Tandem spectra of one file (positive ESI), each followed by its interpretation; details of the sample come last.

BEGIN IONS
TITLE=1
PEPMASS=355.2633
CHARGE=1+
355.2632 100 C24H35O2+ (precursor)
95.0861 43 C7H11+
109.1016 35 C8H13+
81.0706 33 C6H9+
69.0707 23 C5H9+
67.0551 23 C5H7+
123.1172 23 C9H15+
137.1326 14 C10H17+
165.1639 12 C12H21+
93.0705 11 C7H9+
105.0704 10 C8H9+
55.0552 9 C4H7+
107.0860 9 C8H11+
119.0860 7 C9H11+
91.0548 7 C7H7+
133.1014 7 C10H13+
109.0288 6 C6H5O2+
79.0550 6 C6H7+
145.1013 6 C11H13+
57.0708 5 C4H9+
121.1015 5 C9H13+
147.1171 5 C11H15+
143.0859 5 C11H11+
83.0862 5 C6H11+
71.0864 5 C5H11+
131.0856 4 C10H11+
117.0702 4 C9H9+
189.0911 3 C12H13O2+
135.1172 3 C10H15+
159.1176 3 C12H15+
171.0808 3 C12H11O+
187.0755 2 C12H11O2+
157.1012 2 C12H13+
97.0290 2 C5H5O2+
173.1329 2 C13H17+
129.0699 2 C10H9+
END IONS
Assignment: The ion is C24H35O2+. Energy setting: 27.5.

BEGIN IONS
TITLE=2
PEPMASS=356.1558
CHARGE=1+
84.0816 100
85.0292 97 C4H5O2+
127.0394 83 C6H7O3+
105.0189 63 C3H5O4+
147.0443 59 C9H7O2+
87.0085 47 C3H3O3+
69.0344 43 C4H5O+
97.0290 37 C5H5O2+
81.0343 33 C5H5O+
231.0497 29
303.1097 26
109.0289 25 C6H5O2+
145.0501 24 C6H9O4+
194.0456 22 C9H8NO4+
164.0428 22
136.0617 18
163.0395 18 C9H7O3+
119.0496 18 C8H7O+
99.0447 18 C5H7O2+
249.0610 15
71.0500 12 C4H7O+
73.0655 11 C4H9O+
91.0548 10 C7H7+
57.0344 9 C3H5O+
100.0762 9
61.0292 9 C2H5O2+
137.0597 9 C8H9O2+
87.0448 8 C4H7O2+
141.1028 8
70.0660 7
110.0716 7
165.0545 7 C9H9O3+
121.0288 7 C7H5O2+
268.1046 7
98.9760 7
164.0712 6 C9H10NO2+
END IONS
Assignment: The ion is C13H26NO10+. Energy setting: 27.5.

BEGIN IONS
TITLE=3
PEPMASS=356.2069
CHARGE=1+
82.0658 100 C5H8N+
356.2069 69 C18H30NO6+ (precursor)
128.0709 52 C6H10NO2+
100.0762 20 C5H10NO+
146.0813 13 C6H12NO3+
81.0706 6 C6H9+
338.1967 6 C18H28NO5+ loss of H2O
88.0399 5 C3H6NO2+
67.0425 4
69.0343 4
147.1171 3
END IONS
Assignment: The ion is C18H30NO6+. Energy setting: 27.5.

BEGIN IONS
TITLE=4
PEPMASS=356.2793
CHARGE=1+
67.0552 100 C5H7+
81.0706 91 C6H9+
95.0860 64 C7H11+
246.2301 60
264.2396 39
125.0962 38 C8H13O+
69.0706 36 C5H9+
82.0739 36
109.1016 36 C8H13+
93.0706 33 C7H9+
338.2766 32
96.0893 29
121.1017 28 C9H13+
79.0547 27 C6H7+
110.1050 26
94.0738 25
262.2245 24
133.1019 24 C10H13+
107.0858 23 C8H11+
356.2798 23 C20H38NO4+ (precursor)
149.1322 23 C11H17+
55.0550 22 C4H7+
83.0865 21 C6H11+
123.1170 20 C9H15+
310.1563 19
68.0581 19
138.0357 17
163.1496 17
68.9701 16
239.8737 16
286.3037 16
END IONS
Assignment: The ion is C20H38NO4+. Energy setting: 27.5.

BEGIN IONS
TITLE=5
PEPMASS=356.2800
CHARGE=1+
81.0707 100 C6H9+
109.1014 97 C8H13+
58.0659 96
67.0550 82 C5H7+
93.0704 71 C7H9+
72.9834 67
210.8279 65
182.8373 64
END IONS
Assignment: The ion is C20H38NO4+. Energy setting: 27.5.

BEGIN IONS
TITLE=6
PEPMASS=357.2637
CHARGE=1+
97.1017 100 C7H13+
81.0707 76 C6H9+
135.1171 61 C10H15+
55.0552 48 C4H7+
177.0551 46
107.0860 44 C8H11+
93.0706 42 C7H9+
82.0659 39
143.1068 36 C8H15O2+
95.0862 34 C7H11+
153.1274 33 C10H17O+
79.0550 31 C6H7+
109.0288 31 C6H5O2+
109.1017 30 C8H13+
303.2326 28 C20H31O2+ loss of 3 H2O
123.1170 25 C9H15+
133.1012 25 C10H13+
69.0707 24 C5H9+
125.0963 24 C8H13O+
105.0704 23 C8H9+
119.0861 23 C9H11+
321.2423 22 C20H33O3+ loss of 2 H2O
147.1170 17 C11H15+
91.0550 16 C7H7+
145.0287 16
127.0393 16 C6H7O3+
121.1017 16 C9H13+
128.0709 15
339.2553 15
67.0553 15 C5H7+
72.0815 14
137.0600 14 C8H9O2+
309.2433 14 C19H33O3+ loss of CH4O2
83.0692 14
69.0342 13 C4H5O+
235.1693 12
END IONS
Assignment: The ion is C20H37O5+. Energy setting: 27.5.

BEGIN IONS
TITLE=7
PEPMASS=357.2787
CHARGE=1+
357.2788 100 C24H37O2+ (precursor)
95.0861 33 C7H11+
69.0707 23 C5H9+
55.0551 12 C4H7+
81.0706 12 C6H9+
93.0705 11 C7H9+
107.0860 10 C8H11+
83.0862 9 C6H11+
105.0704 8 C8H9+
67.0551 8 C5H7+
109.1016 7 C8H13+
145.1013 7 C11H13+
121.1016 7 C9H13+
109.0289 7 C6H5O2+
119.0859 6 C9H11+
91.0549 6 C7H7+
131.0858 6 C10H11+
135.1170 6 C10H15+
143.0857 5 C11H11+
123.1171 5 C9H15+
133.1014 5 C10H13+
149.1327 5 C11H17+
79.0550 4 C6H7+
97.1017 4 C7H13+
157.1015 4 C12H13+
57.0708 4 C4H9+
117.0702 4 C9H9+
147.0440 4 C9H7O2+
137.1325 4 C10H17+
147.1169 4 C11H15+
189.0911 4 C12H13O2+
191.1068 3 C12H15O2+
199.1482 3 C15H19+
185.1327 3 C14H17+
171.1169 3 C13H15+
171.0807 2 C12H11O+
END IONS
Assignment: The ion is C24H37O2+. Energy setting: 27.5.

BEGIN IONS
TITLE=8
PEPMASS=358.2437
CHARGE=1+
89.0604 100 C4H9O2+
133.0862 47 C6H13O3+
283.1754 46 C12H27O7+ loss of C3H9NO
341.2173 28 C15H33O8+ loss of NH3
177.1124 16 C8H17O4+
197.1175 15
59.0501 8 C3H7O+
85.0291 5 C4H5O2+
179.1065 5 C11H15O2+
165.0550 4 C9H9O3+
239.1491 4 C10H23O6+
166.0586 4
107.0861 4
87.0447 3
END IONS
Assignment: C15H36NO8+; most likely C15H32O8 as [M+NH4]+. No structure assigned. Energy setting: 27.5.
Ranked candidates for C15H32O8 [M+NH4]+: 0.30 COCCOCCOCCOCCOCCOCCOCCO; 0.19 OCCCOCCOCCOCCOCCOCCOCCO; 0.17 CC(O)COCCOCCOCCOCCOCCOCCO; 0.03 CC(CO)OCCOCCOCCOCCOCCOCCO (in silico); 0.31 none of these

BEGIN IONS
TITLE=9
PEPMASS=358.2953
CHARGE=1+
95.0862 100 C7H11+
81.0705 95 C6H9+
109.1015 45 C8H13+
82.0743 44
79.0550 43 C6H7+
231.1006 40
123.1169 38 C9H15+
113.9477 35
END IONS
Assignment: The ion is C20H40NO4+. Energy setting: 27.5.

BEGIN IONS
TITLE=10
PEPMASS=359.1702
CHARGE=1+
197.1175 100 C11H17O3+
107.0860 32 C8H11+
133.1014 18 C10H13+
179.1069 16 C11H15O2+
167.1068 13 C10H15O2+
85.0291 9 C4H5O2+
93.0705 8 C7H9+
105.0704 7 C8H9+
151.1119 7 C10H15O+
121.1015 7 C9H13+
119.0859 6 C9H11+
95.0861 5 C7H11+
86.0972 5
161.0963 5 C11H13O+
81.0707 5 C6H9+
149.0961 4 C10H13O+
END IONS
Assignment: C17H27O8+; most likely C17H26O8 as [M+H]+. No structure assigned. Energy setting: 27.5.

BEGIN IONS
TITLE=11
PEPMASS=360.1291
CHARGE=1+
149.0235 100 C8H5O3+
163.0392 67 C9H7O3+
181.0497 31 C9H9O4+
198.1209 16
86.0971 10
197.1175 8 C11H17O3+
85.0290 6 C4H5O2+
108.0892 4
107.0858 4 C8H11+
180.1108 3
END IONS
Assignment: C15H22NO9+; most likely C15H18O9 as [M+NH4]+. No structure assigned. Energy setting: 27.5.
Ranked candidates for C15H18O9 [M+NH4]+: 0.15 COC(=O)c1ccccc1C(=O)OC1OC(CO)C(O)C(O)C1O (in silico); 0.85 none of these

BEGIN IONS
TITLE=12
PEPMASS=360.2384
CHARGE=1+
69.0707 100 C5H9+
67.0551 77 C5H7+
71.0500 72 C4H7O+
79.0550 71 C6H7+
55.0552 63 C4H7+
97.0654 59 C6H9O+
81.0706 58 C6H9+
93.0705 52 C7H9+
97.1017 51 C7H13+
107.0860 38 C8H11+
91.0548 36 C7H7+
59.0501 35 C3H7O+
125.0963 35 C8H13O+
121.1015 34 C9H13+
83.0863 33 C6H11+
95.0862 31 C7H11+
173.1178 31 C9H17O3+
105.0704 27 C8H9+
95.0497 25 C6H7O+
275.2017 23
119.0858 23 C9H11+
109.1016 23 C8H13+
153.1275 20 C10H17O+
189.1125 20 C9H17O4+
109.0654 19 C7H9O+
81.0342 18 C5H5O+
131.0858 18 C10H11+
273.1850 14
83.0499 13 C5H7O+
115.0756 13 C6H11O2+
133.1013 13 C10H13+
69.0344 12 C4H5O+
107.0497 11 C7H7O+
223.1331 11
121.0651 11 C8H9O+
155.1066 11 C9H15O2+
END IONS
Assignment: C18H34NO6+; most likely C18H30O6 as [M+NH4]+. No structure assigned. Energy setting: 27.5.

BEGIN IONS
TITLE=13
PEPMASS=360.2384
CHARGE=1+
69.0708 100 C5H9+
67.0551 91 C5H7+
55.0552 77 C4H7+
71.0500 66 C4H7O+
79.0551 65 C6H7+
81.0706 62 C6H9+
97.1018 57 C7H13+
93.0706 56 C7H9+
97.0654 53 C6H9O+
125.0964 48 C8H13O+
59.0501 48 C3H7O+
107.0860 44 C8H11+
173.1177 35 C9H17O3+
91.0549 34 C7H7+
83.0863 33 C6H11+
275.2009 32
121.1017 31 C9H13+
115.0759 30 C6H11O2+
95.0861 29 C7H11+
109.1016 28 C8H13+
105.0705 24 C8H9+
153.1277 23 C10H17O+
189.1122 23 C9H17O4+
81.0343 23 C5H5O+
95.0497 23 C6H7O+
119.0861 20 C9H11+
109.0652 19 C7H9O+
223.1331 15
107.0496 14 C7H7O+
69.0343 13 C4H5O+
155.1070 13 C9H15O2+
273.1849 13
55.0188 13 C3H3O+
73.0293 12 C3H5O2+
83.0499 11 C5H7O+
117.0705 11 C9H9+
END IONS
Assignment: C18H34NO6+; most likely C18H30O6 as [M+NH4]+. No structure assigned. Energy setting: 27.5.

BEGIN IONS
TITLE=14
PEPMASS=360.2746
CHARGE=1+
173.1178 100 C9H17O3+
93.0705 77 C7H9+
121.1015 70 C9H13+
79.0550 70 C6H7+
71.0500 69 C4H7O+
67.0551 66 C5H7+
275.2008 65 C18H27O2+ loss of CH11NO3
107.0861 59 C8H11+
109.1018 56 C8H13+
153.1277 50 C10H17O+
55.0551 38 C4H7+
69.0707 35 C5H9+
155.1065 33 C9H15O2+
97.1016 33 C7H13+
189.1129 30 C9H17O4+
81.0708 27 C6H9+
95.0862 27 C7H11+
125.0965 26 C8H13O+
91.0548 21 C7H7+
83.0862 20 C6H11+
119.0861 19 C9H11+
69.9361 17
105.0701 16 C8H9+
133.1011 10 C10H13+
97.0653 9 C6H9O+
145.1012 9 C11H13+
149.0963 9 C10H13O+
73.0654 8 C4H9O+
87.0811 8 C5H11O+
111.0809 7 C7H11O+
59.0500 6 C3H7O+
55.0185 6 C3H3O+
257.1906 6 C18H25O+
293.2108 6 C18H29O3+ loss of CH9NO2
171.1021 5 C9H15O3+
157.1023 5 C12H13+
END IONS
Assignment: C19H38NO5+; most likely C19H34O5 as [M+NH4]+. No structure assigned. Energy setting: 27.5.

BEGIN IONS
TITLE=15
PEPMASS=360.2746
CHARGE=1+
71.0500 100 C4H7O+
173.1176 91 C9H17O3+
79.0550 85 C6H7+
275.2004 74 C18H27O2+ loss of CH11NO3
121.1016 73 C9H13+
93.0705 71 C7H9+
67.0551 68 C5H7+
107.0861 63 C8H11+
109.1017 53 C8H13+
153.1274 53 C10H17O+
81.0706 47 C6H9+
155.1069 41 C9H15O2+
69.0707 40 C5H9+
97.1018 35 C7H13+
55.0551 33 C4H7+
227.1642 31 C13H23O3+
95.0861 30 C7H11+
91.0548 29 C7H7+
105.0703 26 C8H9+
189.1123 26 C9H17O4+
125.0961 26 C8H13O+
83.0863 21 C6H11+
119.0857 17 C9H11+
97.0650 14 C6H9O+
133.1012 14 C10H13+
131.0856 12 C10H11+
159.1172 10 C12H15+
171.1016 9 C9H15O3+
307.2255 9
149.1324 9 C11H17+
149.0961 8 C10H13O+
73.0654 7 C4H9O+
117.0701 7 C9H9+
135.1173 7 C10H15+
177.1271 7 C12H17O+
107.0494 7 C7H7O+
END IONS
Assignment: C19H38NO5+; most likely C19H34O5 as [M+NH4]+. No structure assigned. Class: Fatty Acyls. Energy setting: 27.5.

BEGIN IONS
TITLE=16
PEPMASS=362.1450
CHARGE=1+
182.0815 100 C9H12NO3+
127.0393 98 C6H7O3+
140.0708 74 C7H10NO2+
122.0604 58 C7H8NO+
326.1240 52 C15H20NO7+ loss of 2 H2O
200.0921 40 C9H14NO4+
136.0759 40 C8H10NO+
154.0865 38 C8H12NO2+
85.0292 29 C4H5O2+
344.1341 28 C15H22NO8+ loss of H2O
308.1131 27 C15H18NO6+ loss of 3 H2O
69.0344 24 C4H5O+
97.0290 19 C5H5O2+
98.9759 17
164.0711 17 C9H10NO2+
94.0658 16 C6H8N+
81.0343 15 C5H5O+
109.0292 15 C6H5O2+
86.0973 15 C5H12N+
138.0920 14 C8H12NO+
145.0495 13 C6H9O4+
290.1028 11 C15H16NO5+ loss of H8O4
147.0443 11 C9H7O2+
136.0618 10
69.0708 10 C5H9+
242.1032 9 C11H16NO5+
248.0924 9 C13H14NO4+
200.0442 9
191.0386 9
110.0603 8 C6H8NO+
121.0287 8 C7H5O2+
108.0812 8 C7H10N+
112.0758 8 C6H10NO+
219.0179 8
99.0446 7 C5H7O2+
123.0442 7 C7H7O2+
END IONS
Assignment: The ion is C15H24NO9+. Energy setting: 27.5.

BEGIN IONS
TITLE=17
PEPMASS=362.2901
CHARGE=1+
71.0500 100 C4H7O+
155.1431 90 C10H19O+
173.1175 68 C9H17O3+
67.0551 62 C5H7+
81.0706 50 C6H9+
109.1016 40 C8H13+
256.2638 24 C16H34NO+
155.1070 24 C9H15O2+
277.2160 22 C18H29O2+ loss of CH11NO3
189.1121 22 C9H17O4+
55.0551 19 C4H7+
97.1017 19 C7H13+
84.0452 16
123.1171 15 C9H15+
83.0863 13 C6H11+
227.1643 12
71.0862 11 C5H11+
79.0548 11 C6H7+
125.0959 11 C8H13O+
95.0859 10 C7H11+
107.0859 10 C8H11+
93.0703 9 C7H9+
119.0857 9 C9H11+
88.0762 9
99.0808 9 C6H11O+
70.0658 7
102.0916 7
85.0289 6 C4H5O2+
126.0551 6
151.1116 5 C10H15O+
69.0704 5 C5H9+
103.0394 5 C4H7O3+
57.0707 5 C4H9+
295.2263 5 C18H31O3+ loss of CH9NO2
179.1431 4 C12H19O+
159.0286 4
END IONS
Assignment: The ion is C19H40NO5+. Class: Fatty Acyls. Energy setting: 27.5.

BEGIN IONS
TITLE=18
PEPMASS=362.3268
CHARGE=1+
57.0708 100 C4H9+
71.0864 78 C5H11+
85.1019 73 C6H13+
115.0758 34 C6H11O2+
59.0500 17 C3H7O+
99.1176 15 C7H15+
213.2216 12 C14H29O+
155.1796 9 C11H23+
113.1331 7 C8H17+
117.0916 6 C6H13O2+
75.0451 6 C3H7O2+
345.3001 5 C20H41O4+ loss of NH3
57.0345 5 C3H5O+
97.0650 5 C6H9O+
69.0708 4 C5H9+
97.1020 4 C7H13+
129.0190 4
END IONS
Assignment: C20H44NO4+; most likely C20H40O4 as [M+NH4]+. No structure assigned. Energy setting: 27.5.
